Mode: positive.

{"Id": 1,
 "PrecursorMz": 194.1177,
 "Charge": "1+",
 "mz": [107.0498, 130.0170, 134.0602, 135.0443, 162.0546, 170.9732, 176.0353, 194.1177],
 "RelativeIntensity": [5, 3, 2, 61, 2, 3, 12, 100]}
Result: Ion formula C11H16NO2+; adduct and structure open. Retention time: 0.6 min.
Annotated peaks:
194.1177 C11H16NO2+ (precursor)
135.0443 C8H7O2+ loss of C3H9N
107.0498 C7H7O+ loss of C4H9NO

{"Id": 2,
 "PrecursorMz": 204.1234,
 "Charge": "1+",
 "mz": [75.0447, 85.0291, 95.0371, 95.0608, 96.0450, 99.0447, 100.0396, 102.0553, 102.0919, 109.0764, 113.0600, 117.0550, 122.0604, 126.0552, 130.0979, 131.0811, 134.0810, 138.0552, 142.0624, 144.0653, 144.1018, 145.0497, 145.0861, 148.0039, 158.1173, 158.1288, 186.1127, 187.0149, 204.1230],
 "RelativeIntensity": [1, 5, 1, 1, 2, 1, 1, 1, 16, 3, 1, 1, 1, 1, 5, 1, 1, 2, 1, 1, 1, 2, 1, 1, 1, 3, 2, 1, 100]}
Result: Ion formula C9H18NO4+; adduct and structure open. Retention time: 0.6 min.
Annotated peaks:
204.1230 C9H18NO4+ (precursor)
186.1127 C9H16NO3+ loss of H2O
158.1173 C8H16NO2+ loss of CH2O2
145.0497 C6H9O4+ loss of C3H9N
144.1018 C7H14NO2+ loss of C2H4O2
144.0653 C6H10NO3+ loss of C3H8O
138.0552 C7H8NO2+ loss of C2H10O2
134.0810 C5H12NO3+ loss of C4H6O
102.0919 C5H12NO+
102.0553 C4H8NO2+
100.0396 C4H6NO2+
99.0447 C5H7O2+
96.0450 C5H6NO+
85.0291 C4H5O2+
75.0447 C3H7O2+

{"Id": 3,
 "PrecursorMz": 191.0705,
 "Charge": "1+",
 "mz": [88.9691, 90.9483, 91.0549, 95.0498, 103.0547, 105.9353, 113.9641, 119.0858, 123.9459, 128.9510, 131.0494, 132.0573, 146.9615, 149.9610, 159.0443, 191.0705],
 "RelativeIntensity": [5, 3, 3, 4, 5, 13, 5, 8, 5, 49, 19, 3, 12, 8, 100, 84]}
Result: Ion formula C11H11O3+; adduct and structure open. Retention time: 0.7 min.
Annotated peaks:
191.0705 C11H11O3+ (precursor)
159.0443 C10H7O2+ loss of CH4O
131.0494 C9H7O+ loss of C2H4O2
119.0858 C9H11+ loss of C2O3
103.0547 C8H7+ loss of C3H4O3
95.0498 C6H7O+ loss of C5H4O2

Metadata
Organism: Stachytarpheta cayennensis
Acquired on: Q Exactive
Preparation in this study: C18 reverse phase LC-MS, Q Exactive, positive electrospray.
Sample metadata: material: plant; extract: methanol-water (4:1); method: C18 reverse phase, positive mode, Q Exactive; latitude and longitude as deposited: 21.64 N, 158.07 W
Title: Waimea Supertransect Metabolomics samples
